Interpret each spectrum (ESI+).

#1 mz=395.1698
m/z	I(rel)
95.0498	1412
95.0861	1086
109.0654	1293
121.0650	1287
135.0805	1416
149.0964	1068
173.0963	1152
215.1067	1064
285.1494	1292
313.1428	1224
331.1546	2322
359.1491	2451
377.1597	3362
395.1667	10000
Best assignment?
No annotation. Elutes at 309 s.

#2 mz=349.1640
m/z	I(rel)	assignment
95.0496	1032	C6H7O+
109.0651	1044	C7H9O+
109.1015	826	C8H13+
119.0858	898	C9H11+
135.0806	853
145.1014	828
149.0964	844	C10H13O+
161.0962	826	C11H13O+
285.1483	1508	C18H21O3+
303.1596	1343	C18H23O4+
313.1431	1131	C19H21O4+
331.1177	1203
331.1544	1698	C19H23O5+
349.1634	10000	C19H25O6+ precursor
Best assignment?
Ion C19H25O6+, likely [M+H]+ of C19H24O6; structure open. Elutes at 309 s.

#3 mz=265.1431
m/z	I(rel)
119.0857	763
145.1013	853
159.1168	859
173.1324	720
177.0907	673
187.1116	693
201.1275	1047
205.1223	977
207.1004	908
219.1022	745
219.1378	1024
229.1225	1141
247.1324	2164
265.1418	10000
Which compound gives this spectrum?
No confident match or formula. Elutes at 322 s.

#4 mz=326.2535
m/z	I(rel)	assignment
99.0809	412	C6H11O+
115.0758	724	C6H11O2+
117.0913	10000	C6H13O2+
175.1330	3364	C9H19O3+
193.1437	717	C9H21O4+
217.1229	339
233.1734	576
245.1169	547
263.1282	514
273.1124	372
273.1486	333
291.1229	1163
309.1338	1118
309.2271	5210	C15H33O6+
What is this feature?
Ion C15H36NO6+, likely [M+NH4]+ of C15H32O6; structure open. Elutes at 325 s.

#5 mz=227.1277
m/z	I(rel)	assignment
99.0445	6016	C5H7O2+
101.0238	1109	C4H5O3+
107.0859	2981	C8H11+
109.1015	1365	C8H13+
121.1014	2045
123.0806	2250
139.1118	2593	C9H15O+
149.0961	1624	C10H13O+
163.1116	1707	C11H15O+
167.1067	1997	C10H15O2+
169.0859	2208	C9H13O3+
181.1223	10000	C11H17O2+
191.1068	1460	C12H15O2+
209.1166	1410	C12H17O3+
Best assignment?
Ion C12H19O4+, likely [M+H]+ of C12H18O4; structure open. Elutes at 331 s.

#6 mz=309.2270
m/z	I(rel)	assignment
107.0857	1400	C8H11+
109.0653	1421	C7H9O+
117.0914	10000	C6H13O2+
157.1016	1381	C12H13+
175.1335	1943	C9H19O3+
203.1068	1818
217.1221	1721
245.1169	1964
249.1114	1676
263.1268	1792
273.1134	1593
273.1465	1405
291.1230	3315
291.1591	2544
What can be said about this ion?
Ion C15H33O6+, likely [M+H]+ of C15H32O6; structure open. Elutes at 332 s.

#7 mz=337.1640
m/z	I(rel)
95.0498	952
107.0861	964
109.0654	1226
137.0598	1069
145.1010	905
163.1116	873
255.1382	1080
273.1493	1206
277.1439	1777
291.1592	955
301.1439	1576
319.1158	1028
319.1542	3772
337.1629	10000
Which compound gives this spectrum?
No annotation. Elutes at 334 s.

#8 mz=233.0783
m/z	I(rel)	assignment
95.0497	1383	C6H7O+
97.0653	1475	C6H9O+
107.0859	2634	C8H11+
119.0858	3215	C9H11+
131.0857	921	C10H11+
145.1012	1339
147.0806	986	C10H11O+
159.1169	884
173.1324	892
199.9961	898
201.0040	1285
215.1432	1151
218.0066	2322
233.0785	10000	C11H14NaO4+ precursor
Annotation?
Ion formula C11H14NaO4+; adduct and structure open. This ion alone may not settle the call. Elutes at 334 s.

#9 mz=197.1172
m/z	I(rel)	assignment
95.0860	1658	C7H11+
99.0445	1615	C5H7O2+
107.0859	2620	C8H11+
109.1016	2255	C8H13+
111.0444	2656	C6H7O2+
123.0807	4263
133.1013	3284
135.1169	2974	C10H15+
137.0961	4255	C9H13O+
139.0754	8120	C8H11O2+
151.1118	2874	C10H15O+
161.0960	2225	C11H13O+
179.1066	8916	C11H15O2+
197.1170	10000	C11H17O3+ precursor
Best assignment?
Ion formula C11H17O3+; adduct and structure open. Elutes at 335 s.

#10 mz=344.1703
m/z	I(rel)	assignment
95.0862	566	C7H11+
97.1017	552	C7H13+
107.0859	773	C8H11+
123.0806	571
125.0964	1302	C8H13O+
129.0184	1310	C5H5O4+
165.0912	2198	C10H13O2+
189.0908	1227	C12H13O2+
207.1016	5288	C12H15O3+
225.1121	10000	C12H17O4+
231.1010	837
249.1120	959	C14H17O4+
267.1227	1168	C14H19O5+
309.1327	640	C16H21O6+
What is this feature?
Ion C16H26NO7+, likely [M+NH4]+ of C16H22O7; structure open. Elutes at 348 s.

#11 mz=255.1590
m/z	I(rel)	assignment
93.0703	581	C7H9+
107.0857	642	C8H11+
111.0443	528	C6H7O2+
121.1013	577
123.0806	569
131.0856	632	C10H11+
145.1012	703
149.0961	618	C10H13O+
153.0909	600	C9H13O2+
173.1324	2281	C13H17+
177.1273	3762	C12H17O+
191.1430	4905	C13H19O+
219.1378	5757	C14H19O2+
237.1483	10000	C14H21O3+
Best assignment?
Ion C14H23O4+, likely [M+H]+ of C14H22O4; structure open. Elutes at 350 s.

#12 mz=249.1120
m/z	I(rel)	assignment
95.0496	2534	C6H7O+
109.0651	1810	C7H9O+
119.0858	1759	C9H11+
133.1013	1555
137.0598	1912	C8H9O2+
161.0961	2837	C11H13O+
165.0547	4338	C9H9O3+
189.0907	2056	C12H13O2+
193.0499	2922	C10H9O4+
203.1065	2866	C13H15O2+
221.1172	2837	C13H17O3+
231.1014	2874	C14H15O3+
231.1372	2705
249.1114	10000	C14H17O4+ precursor
Identity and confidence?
Ion formula C14H17O4+; adduct and structure open. Elutes at 353 s.

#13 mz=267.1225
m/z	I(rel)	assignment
119.0855	322
161.0961	636	C11H13O+
165.0546	1257	C9H9O3+
165.0910	366
189.0908	651	C12H13O2+
193.0495	1584	C10H9O4+
203.1067	820	C13H15O2+
207.1015	576	C12H15O3+
211.0600	362
221.1171	1642	C13H17O3+
231.1015	1161	C14H15O3+
249.1120	10000	C14H17O4+
249.1477	337
267.1225	4026	C14H19O5+ precursor
Best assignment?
Ion formula C14H19O5+; adduct and structure open. Elutes at 356 s.

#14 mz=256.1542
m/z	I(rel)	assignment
85.0290	2139	C4H5O2+
95.0860	1617	C7H11+
97.0653	1265	C6H9O+
107.0859	1357	C8H11+
125.0963	3589	C8H13O+
137.0962	3674	C9H13O+
139.0754	1267	C8H11O2+
161.0960	1676	C11H13O+
163.0754	1454	C10H11O2+
179.1066	2759	C11H15O2+
197.1173	1802	C11H17O3+
203.1067	1255	C13H15O2+
221.1172	5205	C13H17O3+
239.1277	10000	C13H19O4+
What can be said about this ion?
Ion formula C13H22NO4+; adduct and structure open. Elutes at 362 s.

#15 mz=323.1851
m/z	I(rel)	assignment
81.0705	1085	C6H9+
109.0652	1078	C7H9O+
121.1016	1080
151.0754	2749	C9H11O2+
175.1116	998	C12H15O+
189.1275	1199	C13H17O+
207.1375	996	C13H19O2+
235.1328	10000	C14H19O3+
259.1318	1032
287.1273	1111
287.1640	1478	C18H23O3+
305.1375	1555
305.1746	2357	C18H25O4+
323.1847	9902	C18H27O5+ precursor
Identity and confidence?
Ion formula C18H27O5+; adduct and structure open. Elutes at 373 s.

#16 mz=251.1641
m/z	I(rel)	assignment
95.0496	10000	C6H7O+
107.0860	2227	C8H11+
121.1012	2394
131.0856	2241	C10H11+
145.1012	2427
149.0964	1867	C10H13O+
173.1325	2326	C13H17+
177.0909	3173	C11H13O2+
191.1061	2320	C12H15O2+
195.1017	3024
205.1225	2372	C13H17O2+
233.1173	2888
233.1535	4289	C15H21O2+
251.1640	7353	C15H23O3+ precursor
Which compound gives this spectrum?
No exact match. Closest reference: artemisinin, CC1CCC2C(C)C(=O)OC3OC4(C)CCC1C32OO4 ([M+H-H2O]+ 265.1434), shifted by -13.9793 (+H2 -O). (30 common, 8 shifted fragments) That gives C15H23O3+. Probably a carbonyl reduced to CH2; the site is not known. The link is tentative. Elutes at 384 s.

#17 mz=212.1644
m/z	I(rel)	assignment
81.0704	2747	C6H9+
83.0861	3467	C6H11+
88.9531	1255
93.0704	2590	C7H9+
95.0861	1537	C7H11+
97.0653	1211	C6H9O+
107.0858	2297	C8H11+
111.0809	1307	C7H11O+
121.1016	1377
149.1326	6782	C11H17+
166.1590	8711	C11H20N+
167.1428	1891	C11H19O+
194.1540	1642	C12H20NO+
212.1644	10000	C12H22NO2+ precursor
What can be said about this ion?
Ion formula C12H22NO2+; adduct and structure open. Elutes at 393 s.

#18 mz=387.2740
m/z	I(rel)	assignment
81.0704	8563	C6H9+
83.0863	5276	C6H11+
95.0862	7436	C7H11+
99.0810	7365	C6H11O+
105.0703	5321	C8H9+
107.0859	8761	C8H11+
109.1016	6722	C8H13+
119.0858	4803	C9H11+
121.1014	5802
123.1172	5680	C9H15+
147.1168	7587	C11H15+
315.2323	4782	C21H31O2+
333.2414	5695
351.2525	10000	C21H35O4+
What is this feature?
Ion C21H39O6+, likely [M+H]+ of C21H38O6; structure open. Elutes at 405 s.

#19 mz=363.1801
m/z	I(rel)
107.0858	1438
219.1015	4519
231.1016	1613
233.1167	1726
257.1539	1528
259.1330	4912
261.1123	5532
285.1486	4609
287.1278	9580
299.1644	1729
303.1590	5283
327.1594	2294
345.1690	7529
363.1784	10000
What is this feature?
No annotation. Elutes at 418 s.

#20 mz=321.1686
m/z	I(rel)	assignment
93.0705	597	C7H9+
95.0860	632	C7H11+
107.0860	714	C8H11+
109.0652	941	C7H9O+
119.0858	609	C9H11+
121.0651	812	C8H9O+
145.1011	657
233.1525	627
257.1539	691	C17H21O2+
261.1486	739	C16H21O3+
275.1637	818	C17H23O3+
285.1486	795	C18H21O3+
303.1585	2078	C18H23O4+
321.1675	10000	C18H25O5+ precursor
Identity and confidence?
Level 3: related to the [M+H-H2O]+ ion of artemisinin, CC1CCC2C(C)C(=O)OC3OC4(C)CCC1C32OO4, with +C3H4O (+56.0262 Da). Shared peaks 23, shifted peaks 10. Ion formula C18H25O5+. The scaffold is a hypothesis. Elutes at 425 s.

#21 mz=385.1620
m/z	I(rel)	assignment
93.0704	184	C7H9+
95.0860	198	C7H11+
105.0702	151
107.0857	208	C8H11+
109.0650	248	C7H9O+
119.0856	175
135.0806	148
147.1166	138
173.0574	1532	C9H10NaO2+
274.1174	1051	C14H19NaO4+•
302.1124	4421	C15H19NaO5+•
341.1721	197	C19H26NaO4+
367.1539	207
385.1618	10000	C20H26NaO6+ precursor
Best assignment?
Ion C20H26NaO6+, likely [M+Na]+ of C20H26O6; structure open. Elutes at 426 s.

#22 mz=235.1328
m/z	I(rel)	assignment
105.0703	2102	C8H9+
119.0859	2173	C9H11+
133.0651	1587	C9H9O+
133.1013	1790
147.1171	2129	C11H15+
151.0751	2622	C9H11O2+
161.0960	1641	C11H13O+
175.0755	1860
175.1119	3083	C12H15O+
177.0910	2517	C11H13O2+
189.1273	2927	C13H17O+
193.1224	2007
217.1224	3484	C14H17O2+
235.1320	10000	C14H19O3+ precursor
Identity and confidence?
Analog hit: artemisinin | CC1CCC2C(C)C(=O)OC3OC4(C)CCC1C32OO4 | [M+H-H2O]+ | delta -30.0106 | -CH2O. 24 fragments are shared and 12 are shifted. Ion formula C14H19O3+. The formula is firmer than the structure. Elutes at 431 s.

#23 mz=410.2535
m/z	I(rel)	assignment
81.0705	6414	C6H9+
91.0549	9470	C7H7+
93.0703	10000	C7H9+
95.0860	6963	C7H11+
105.0702	7507	C8H9+
109.0651	6223	C7H9O+
117.0702	6367	C9H9+
119.0859	7056	C9H11+
129.0703	6065	C10H9+
131.0854	8540	C10H11+
133.1012	7084
135.0806	6730
145.1010	7414
347.1846	6912
Annotation?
Ion C22H36NO6+, likely [M+NH4]+ of C22H32O6; structure open. Elutes at 432 s.
Possible structures for C22H32O6 [M+NH4]+ (probability): 10-hydroperoxy-h4-neuroprostane, CCC=CCC1C2CC(OO2)C1C=CC(CC=CCC=CCCC(=O)O)OO: 9% | 11-Hydroperoxy-H4-neuroprostane, CCC=CCC=CCC=CCC(C=CC1C2CC(OO2)C1CCC(=O)O)OO: 9% | CCC=CCC=CCC(C=CC1C2CC(OO2)C1CC=CCCC(=O)O)OO: 4% | CCC=CCC=CCC=CC=CC1CC(C(CC=CCCC(=O)O)OO)OO1: 3% | none of these: 75%

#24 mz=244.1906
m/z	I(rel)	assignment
81.0705	909	C6H9+
83.0861	627	C6H11+
93.0704	328
95.0861	667	C7H11+
97.1017	439	C7H13+
107.0860	653	C8H11+
121.1014	522
163.1481	1368	C12H19+
173.1327	537	C13H17+
180.1747	2874	C12H22N+
181.1587	607	C12H21O+
198.1853	501	C12H24NO+
208.1697	927	C13H22NO+
226.1802	10000	C13H24NO2+
Which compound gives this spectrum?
Ion C13H26NO3+, likely [M+H]+ of C13H25NO3; structure open. Elutes at 444 s.
Possible structures for C13H25NO3 [M+H]+ (probability): 13-amino-13-oxotridecanoic acid, NC(=O)CCCCCCCCCCCC(=O)O (in silico): 21% | none of these: 79%

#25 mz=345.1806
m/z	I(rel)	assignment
107.0495	572	C7H7O+
135.0806	10000
161.0961	232
173.0962	687	C12H13O+
234.1125	5059	C13H16NO3+
259.1310	203
What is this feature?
Ion formula C19H25N2O4+; adduct and structure open. Elutes at 482 s.

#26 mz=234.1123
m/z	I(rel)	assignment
100.0397	1689	C4H6NO2+
105.0705	732	C8H9+
107.0496	1343	C7H7O+
117.0701	817	C9H9+
135.0806	7002
145.0651	1768	C10H9O+
145.1013	2258
147.0804	2996	C10H11O+
155.0855	1209	C12H11+
161.0962	3411	C11H13O+
173.0962	10000	C12H13O+
210.9508	1240
228.9621	743
234.1121	8335	C13H16NO3+ precursor
Identity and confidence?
Ion formula C13H16NO3+; adduct and structure open. Elutes at 483 s.

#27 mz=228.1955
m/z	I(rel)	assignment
81.0706	4297	C6H9+
83.0862	3108	C6H11+
93.0704	1354	C7H9+
95.0861	10000	C7H11+
97.1017	2563	C7H13+
109.1016	6230	C8H13+
111.0808	1082	C7H11O+
119.0859	1774	C9H11+
133.1013	2285
147.1169	1343	C11H15+
151.1479	989	C11H19+
175.1482	7051	C13H19+
193.1588	2773	C13H21O+
228.1964	1208	C13H26NO2+ precursor
Best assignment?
Ion formula C13H26NO2+; adduct and structure open. Elutes at 485 s.

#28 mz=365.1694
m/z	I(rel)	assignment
93.0701	292	C7H9+
107.0856	309	C8H11+
109.0653	407	C7H9O+
145.1012	296
146.9818	3008	C2H5NaO4P+
164.9925	442	C2H7NaO5P+
203.0439	332	C6H13NaO4P+
221.0547	317	C6H15NaO5P+
247.0705	2354	C8H17NaO5P+
265.0811	2974	C8H19NaO6P+
321.1417	341
329.1719	492	C13H30O7P+
347.1834	398
365.1689	10000	C14H31NaO7P+ precursor
Identity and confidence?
Ion C14H31NaO7P+, likely [M+Na]+ of C14H31O7P; structure open. Elutes at 486 s.
Possible structures for C14H31O7P [M+Na]+ (probability): bis(2-butoxyethyl) 2-hydroxyethyl phosphate, CCCCOCCOP(=O)(OCCO)OCCOCCCC: 47% | none of these: 53%

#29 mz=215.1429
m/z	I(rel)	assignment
95.0495	1055	C6H7O+
95.0861	1304	C7H11+
119.0857	1448	C9H11+
131.0856	966	C10H11+
133.1014	924
145.1012	2202
157.1011	1155	C12H13+
159.0802	1547	C11H11O+
169.1013	867	C13H13+
173.0961	1241	C12H13O+
182.1090	1372	C14H14+•
187.1480	1153	C14H19+
197.1327	2795	C15H17+
215.1432	10000	C15H19O+ precursor
What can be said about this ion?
Ion formula C15H19O+; adduct and structure open. Elutes at 492 s.

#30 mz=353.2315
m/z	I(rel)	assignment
81.0707	1082	C6H9+
93.0704	1456	C7H9+
95.0497	1405	C6H7O+
95.0862	1305	C7H11+
107.0857	1118	C8H11+
121.1012	1249
123.0805	1383
135.0806	1575
191.1431	10000	C13H19O+
205.1592	2189	C14H21O+
287.1997	1065
317.2101	3323
335.2221	4014	C20H31O4+
353.2309	9717	C20H33O5+ precursor
Identity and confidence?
Ion formula C20H33O5+; adduct and structure open. Elutes at 498 s.

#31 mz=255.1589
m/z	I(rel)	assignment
81.0705	917	C6H9+
95.0860	1299	C7H11+
107.0859	1105	C8H11+
109.1015	2085	C8H13+
121.1014	845
125.0962	807	C8H13O+
137.0962	930	C9H13O+
139.0754	1877	C8H11O2+
149.1327	1483	C11H17+
151.1485	1356	C11H19+
191.1431	954	C13H19O+
195.1380	10000	C12H19O2+
237.1478	892
255.1599	1154	C14H23O4+ precursor
Annotation?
Ion formula C14H23O4+; adduct and structure open. Elutes at 501 s.

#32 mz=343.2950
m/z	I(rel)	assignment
81.0705	501	C6H9+
93.0704	524	C7H9+
95.0861	695	C7H11+
107.0859	781	C8H11+
109.1016	536	C8H13+
119.0858	708	C9H11+
121.1014	623
137.0598	496	C8H9O2+
141.0547	579	C7H9O3+
165.0911	547	C10H13O2+
240.2322	10000	C15H30NO+
263.2007	1511
279.1955	988
307.1903	3420
Which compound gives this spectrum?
Ion formula C19H39N2O3+; adduct and structure open. Elutes at 517 s.

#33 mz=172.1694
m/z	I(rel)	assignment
81.0706	83
85.1016	77
88.0763	2225	C4H10NO+
95.0859	144	C7H11+
100.0760	140	C5H10NO+
101.1157	115
102.0918	1245	C5H12NO+
107.9507	104
109.1015	188	C8H13+
116.1075	267	C6H14NO+
130.1234	92	C7H16NO+
130.9663	199
148.9776	309
172.1696	10000	C10H22NO+ precursor
Annotation?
Ion C10H22NO+, likely [M+H]+ of C10H21NO; structure open. Elutes at 534 s.
Possible structures for C10H21NO [M+H]+ (probability): Decanamide, CCCCCCCCCC(N)=O: 12% | N,N-Dimethyloctanamide, CCCCCCCC(=O)N(C)C: 7% | none of these: 81%

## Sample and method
Source given for the study: environmental samples
Mass spectrometer: Q Exactive
Run details: method: DDA acquisition, positive mode; material: seawater dissolved organic matter
Dataset: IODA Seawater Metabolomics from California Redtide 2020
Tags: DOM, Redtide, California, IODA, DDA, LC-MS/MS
